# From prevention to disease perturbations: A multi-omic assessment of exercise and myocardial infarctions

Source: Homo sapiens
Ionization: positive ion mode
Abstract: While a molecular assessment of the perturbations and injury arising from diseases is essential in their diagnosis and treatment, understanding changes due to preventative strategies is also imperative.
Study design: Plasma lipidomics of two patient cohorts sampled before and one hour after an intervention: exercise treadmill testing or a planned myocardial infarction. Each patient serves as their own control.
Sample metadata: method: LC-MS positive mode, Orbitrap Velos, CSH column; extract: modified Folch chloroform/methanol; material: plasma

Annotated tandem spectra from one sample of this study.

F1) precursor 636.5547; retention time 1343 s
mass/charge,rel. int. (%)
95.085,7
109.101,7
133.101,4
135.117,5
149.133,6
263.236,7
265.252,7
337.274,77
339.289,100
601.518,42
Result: Lipid: DG 18:1_18:2 (C39H70O5, [M+NH4]+). Chain lengths come from the fragments; sn-positions and double-bond positions are open.
Peaks:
  601.518 C39H69O4+ (loss of H2O + NH3)
  339.289 C21H39O3+
  337.274 C21H37O3+
  265.252 C18H33O+
  263.236 C18H31O+
  149.133 C11H17+
  135.117 C10H15+
  133.101 C10H13+
  109.101 C8H13+
  95.085 C7H11+

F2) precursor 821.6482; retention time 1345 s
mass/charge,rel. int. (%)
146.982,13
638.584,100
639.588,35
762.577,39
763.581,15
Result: Ion C46H91N2NaO6P+, likely [M+Na]+ of C46H91N2O6P; structure open. Likely class: Sphingolipids. (p = 0.99).
Peaks:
  762.577 C43H82NNaO6P+ (loss of C3H9N)
  146.982 C2H5NaO4P+

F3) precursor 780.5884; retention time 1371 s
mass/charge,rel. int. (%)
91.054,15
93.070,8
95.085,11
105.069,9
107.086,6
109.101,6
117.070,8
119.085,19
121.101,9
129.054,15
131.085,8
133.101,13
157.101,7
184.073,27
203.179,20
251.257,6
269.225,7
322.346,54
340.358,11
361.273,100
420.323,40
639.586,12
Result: Composition C45H83NO7P+; not identified further. Likely class: Glycerophospholipids. (p = 1.00).
Peaks:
  420.323 C22H47NO4P+
  361.273 C23H37O3+
  340.358 C22H46NO+
  322.346 C22H44N+
  269.225 C20H29+
  203.179 C15H23+
  184.073 C5H15NO4P+
  157.101 C12H13+
  133.101 C10H13+
  131.085 C10H11+
  129.054 C6H9O3+
  121.101 C9H13+
  119.085 C9H11+
  117.070 C9H9+
  109.101 C8H13+
  107.086 C8H11+
  105.069 C8H9+
  95.085 C7H11+
  93.070 C7H9+
  91.054 C7H7+

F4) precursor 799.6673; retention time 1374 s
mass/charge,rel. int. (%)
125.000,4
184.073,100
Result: [M+H]+ of SM 41:2;O2, C46H91N2O6P. (p = 0.97).
Peaks:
  184.073 C5H15NO4P+
  125.000 C2H6O4P+

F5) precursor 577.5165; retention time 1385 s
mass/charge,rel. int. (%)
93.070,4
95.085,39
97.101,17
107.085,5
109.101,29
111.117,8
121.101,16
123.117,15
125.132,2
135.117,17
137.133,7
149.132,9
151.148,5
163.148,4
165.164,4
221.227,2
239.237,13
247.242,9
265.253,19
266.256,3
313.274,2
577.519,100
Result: Composition C37H69O4+; not identified further. Likely class: Glycerolipids. (p = 1.00).
Peaks:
  577.519 precursor
  313.274 C19H37O3+
  265.253 C18H33O+
  247.242 C18H31+
  239.237 C16H31O+
  221.227 C16H29+
  165.164 C12H21+
  163.148 C12H19+
  151.148 C11H19+
  149.132 C11H17+
  137.133 C10H17+
  135.117 C10H15+
  125.132 C9H17+
  123.117 C9H15+
  121.101 C9H13+
  111.117 C8H15+
  109.101 C8H13+
  107.085 C8H11+
  97.101 C7H13+
  95.085 C7H11+
  93.070 C7H9+

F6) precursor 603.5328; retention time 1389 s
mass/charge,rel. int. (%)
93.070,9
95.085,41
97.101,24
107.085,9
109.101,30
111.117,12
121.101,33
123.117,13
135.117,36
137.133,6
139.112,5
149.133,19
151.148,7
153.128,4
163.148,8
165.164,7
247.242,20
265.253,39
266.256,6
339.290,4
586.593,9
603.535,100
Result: Ion C39H71O4+, likely [M+H-H2O]+ of C39H72O5; structure open. Likely class: Glycerolipids. (p = 0.96).
Peaks:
  603.535 precursor
  339.290 C21H39O3+
  265.253 C18H33O+
  247.242 C18H31+
  165.164 C12H21+
  163.148 C12H19+
  153.128 C10H17O+
  151.148 C11H19+
  149.133 C11H17+
  139.112 C9H15O+
  137.133 C10H17+
  135.117 C10H15+
  123.117 C9H15+
  121.101 C9H13+
  111.117 C8H15+
  109.101 C8H13+
  107.085 C8H11+
  97.101 C7H13+
  95.085 C7H11+
  93.070 C7H9+

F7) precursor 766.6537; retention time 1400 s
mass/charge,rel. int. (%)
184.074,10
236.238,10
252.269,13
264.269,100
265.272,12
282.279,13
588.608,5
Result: Ion C46H88NO7+, likely [M+H-H2O]+ of C46H89NO8; structure open. (p = 0.97).
Peaks:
  588.608 C40H78NO+
  282.279 C18H36NO+
  264.269 C18H34N+
  252.269 C17H34N+
  236.238 C16H30N+
  184.074 C9H12O4+•

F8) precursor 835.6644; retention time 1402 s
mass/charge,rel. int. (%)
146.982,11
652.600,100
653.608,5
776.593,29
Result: Ion C47H93N2NaO6P+, likely [M+Na]+ of C47H93N2O6P; structure open. Likely class: Sphingolipids. (p = 0.96).
Peaks:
  776.593 C44H84NNaO6P+ (loss of C3H9N)
  146.982 C2H5NaO4P+

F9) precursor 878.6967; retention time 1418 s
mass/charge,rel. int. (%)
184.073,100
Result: [M+H]+ of PC O-44:5, C52H96NO7P (rule-based lipid annotation).
Peaks:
  184.073 C5H15NO4P+

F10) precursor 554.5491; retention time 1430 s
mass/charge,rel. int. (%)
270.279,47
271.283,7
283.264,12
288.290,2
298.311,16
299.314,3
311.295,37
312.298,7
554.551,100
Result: Composition C35H72NO3+; not identified further. (p = 0.96).
Peaks:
  554.551 precursor
  311.295 C20H39O2+
  298.311 C19H40NO+
  288.290 C17H38NO2+
  283.264 C18H35O2+
  270.279 C17H36NO+

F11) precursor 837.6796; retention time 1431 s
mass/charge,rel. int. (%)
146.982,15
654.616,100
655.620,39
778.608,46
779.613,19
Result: Ion C47H95N2NaO6P+, likely [M+Na]+ of C47H95N2O6P; structure open. Likely class: Sphingolipids. (p = 0.99).
Peaks:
  778.608 C44H86NNaO6P+ (loss of C3H9N)
  146.982 C2H5NaO4P+

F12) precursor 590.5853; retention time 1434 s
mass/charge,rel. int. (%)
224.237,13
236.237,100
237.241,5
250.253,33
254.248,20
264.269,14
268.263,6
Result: Composition C39H76NO2+; not identified further. Likely class: Sphingolipids. (p = 0.99).
Peaks:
  268.263 C17H34NO+
  264.269 C18H34N+
  254.248 C16H32NO+
  250.253 C17H32N+
  236.237 C16H30N+
  224.237 C15H30N+

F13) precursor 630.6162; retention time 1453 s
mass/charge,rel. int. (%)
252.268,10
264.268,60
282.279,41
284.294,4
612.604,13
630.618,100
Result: Lipid: Cer 18:1;O2/24:1 (C42H81NO3, [M+H-H2O]+). Double-bond positions are not determined.
Peaks:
  630.618 precursor
  284.294 C18H38NO+
  282.279 C18H36NO+
  264.268 C18H34N+
  252.268 C17H34N+

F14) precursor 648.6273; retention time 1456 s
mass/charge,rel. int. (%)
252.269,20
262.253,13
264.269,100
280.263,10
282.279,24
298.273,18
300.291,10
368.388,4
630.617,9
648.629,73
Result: Lipid: Cer 18:1;O2/24:1 (C42H81NO3, [M+H]+).
Peaks:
  648.629 precursor
  630.617 C42H80NO2+ (loss of H2O)
  368.388 C24H50NO+
  300.291 C18H38NO2+
  298.273 C18H36NO2+
  282.279 C18H36NO+
  280.263 C18H34NO+
  264.269 C18H34N+
  262.253 C18H32N+
  252.269 C17H34N+

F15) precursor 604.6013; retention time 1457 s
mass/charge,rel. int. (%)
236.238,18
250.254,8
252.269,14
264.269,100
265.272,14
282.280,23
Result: Cer 18:1;O2/22:0, C40H79NO3, [M+H-H2O]+; ceramide by its class-specific fragments. Double-bond positions are not determined.
Peaks:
  282.280 C18H36NO+
  264.269 C18H34N+
  252.269 C17H34N+
  250.254 C17H32N+
  236.238 C16H30N+

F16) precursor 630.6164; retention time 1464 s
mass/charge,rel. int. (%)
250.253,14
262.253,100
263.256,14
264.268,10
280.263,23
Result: Composition C42H80NO2+; not identified further. Likely class: Fatty Acyls. (p = 1.00).
Peaks:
  280.263 C18H34NO+
  264.268 C18H34N+
  262.253 C18H32N+
  250.253 C17H32N+

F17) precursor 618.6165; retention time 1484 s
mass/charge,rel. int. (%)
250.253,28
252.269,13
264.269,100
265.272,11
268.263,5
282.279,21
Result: Head-group and chain ions give ceramide: Cer 18:1;O2/23:0, C41H81NO3, [M+H-H2O]+. Double-bond positions are not determined.
Peaks:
  282.279 C18H36NO+
  268.263 C17H34NO+
  264.269 C18H34N+
  252.269 C17H34N+
  250.253 C17H32N+

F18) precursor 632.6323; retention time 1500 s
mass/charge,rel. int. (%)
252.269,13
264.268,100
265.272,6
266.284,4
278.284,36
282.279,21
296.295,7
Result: Level 3: Cer 42:1;O2 | C42H83NO3 | [M+H-H2O]+. Sum composition; the individual chains are not resolved.
Peaks:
  296.295 C19H38NO+
  282.279 C18H36NO+
  278.284 C19H36N+
  266.284 C18H36N+
  264.268 C18H34N+
  252.269 C17H34N+

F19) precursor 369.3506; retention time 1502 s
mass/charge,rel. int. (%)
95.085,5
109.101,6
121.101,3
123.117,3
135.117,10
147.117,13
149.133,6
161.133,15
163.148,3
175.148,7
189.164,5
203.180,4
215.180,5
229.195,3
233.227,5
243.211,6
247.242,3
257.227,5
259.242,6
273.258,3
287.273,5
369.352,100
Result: Composition C27H45+; not identified further. (p = 1.00).
Peaks:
  369.352 precursor
  287.273 C21H35+ (loss of C6H10)
  273.258 C20H33+ (loss of C7H12)
  259.242 C19H31+
  257.227 C19H29+
  247.242 C18H31+
  243.211 C18H27+
  233.227 C17H29+
  229.195 C17H25+
  215.180 C16H23+
  203.180 C15H23+
  189.164 C14H21+
  175.148 C13H19+
  163.148 C12H19+
  161.133 C12H17+
  149.133 C11H17+
  147.117 C11H15+
  135.117 C10H15+
  123.117 C9H15+
  121.101 C9H13+
  109.101 C8H13+
  95.085 C7H11+

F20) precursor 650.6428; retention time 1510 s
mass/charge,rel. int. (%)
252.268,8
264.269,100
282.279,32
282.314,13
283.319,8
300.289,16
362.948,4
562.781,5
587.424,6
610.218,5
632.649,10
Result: Level 3: Cer 18:1;O2/24:0 | C42H83NO3 | [M+H]+.
Peaks:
  300.289 C18H38NO2+
  282.314 C19H40N+
  282.279 C18H36NO+
  264.269 C18H34N+
  252.268 C17H34N+

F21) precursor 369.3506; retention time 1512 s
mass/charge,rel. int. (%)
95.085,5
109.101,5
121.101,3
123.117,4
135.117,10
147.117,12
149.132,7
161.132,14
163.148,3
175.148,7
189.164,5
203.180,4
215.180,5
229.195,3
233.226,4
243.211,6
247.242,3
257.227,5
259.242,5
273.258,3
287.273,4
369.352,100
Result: Composition C27H45+; not identified further. (p = 1.00).
Peaks:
  369.352 precursor
  287.273 C21H35+ (loss of C6H10)
  273.258 C20H33+ (loss of C7H12)
  259.242 C19H31+
  257.227 C19H29+
  247.242 C18H31+
  243.211 C18H27+
  233.226 C17H29+
  229.195 C17H25+
  215.180 C16H23+
  203.180 C15H23+
  189.164 C14H21+
  175.148 C13H19+
  163.148 C12H19+
  161.132 C12H17+
  149.132 C11H17+
  147.117 C11H15+
  135.117 C10H15+
  123.117 C9H15+
  121.101 C9H13+
  109.101 C8H13+
  95.085 C7H11+

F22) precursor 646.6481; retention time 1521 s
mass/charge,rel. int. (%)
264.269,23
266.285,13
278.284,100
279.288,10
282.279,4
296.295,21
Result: Composition C43H84NO2+; not identified further. (p = 0.99).
Peaks:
  296.295 C19H38NO+
  282.279 C18H36NO+
  278.284 C19H36N+
  266.285 C18H36N+
  264.269 C18H34N+

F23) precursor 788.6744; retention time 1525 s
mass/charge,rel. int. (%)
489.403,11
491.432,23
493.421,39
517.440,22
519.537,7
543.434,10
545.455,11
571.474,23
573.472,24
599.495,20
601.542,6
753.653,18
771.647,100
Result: Tentative composition C49H90NO6+.
Peaks:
  771.647 C49H87O6+ (loss of NH3)
  601.542 C36H73O6+
  571.474 C37H63O4+
  545.455 C35H61O4+
  491.432 C28H59O6+

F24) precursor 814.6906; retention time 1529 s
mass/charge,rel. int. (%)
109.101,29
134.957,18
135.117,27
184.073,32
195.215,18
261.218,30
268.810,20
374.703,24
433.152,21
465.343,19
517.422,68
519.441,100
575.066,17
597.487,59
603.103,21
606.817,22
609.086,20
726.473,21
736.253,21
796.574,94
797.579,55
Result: Precursor ion composition C51H92NO6+; no structure assigned.
Peaks:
  597.487 C39H65O4+
  519.441 C33H59O4+
  465.343 C27H47NO5+•
  184.073 C9H12O4+•
  135.117 C10H15+
  109.101 C8H13+

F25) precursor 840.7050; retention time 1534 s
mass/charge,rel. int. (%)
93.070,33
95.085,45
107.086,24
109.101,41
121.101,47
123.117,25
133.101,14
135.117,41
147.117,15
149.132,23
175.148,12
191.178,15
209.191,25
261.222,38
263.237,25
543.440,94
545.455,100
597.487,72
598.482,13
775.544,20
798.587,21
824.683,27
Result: Level 3: TG 50:6 | C53H90O6 | [M+NH4]+.
Peaks:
  598.482 C38H64NO4+
  597.487 C39H65O4+
  545.455 C35H61O4+
  543.440 C35H59O4+
  263.237 C18H31O+
  261.222 C18H29O+
  209.191 C14H25O+
  175.148 C13H19+
  149.132 C11H17+
  147.117 C11H15+
  135.117 C10H15+
  133.101 C10H13+
  123.117 C9H15+
  121.101 C9H13+
  109.101 C8H13+
  107.086 C8H11+
  95.085 C7H11+
  93.070 C7H9+
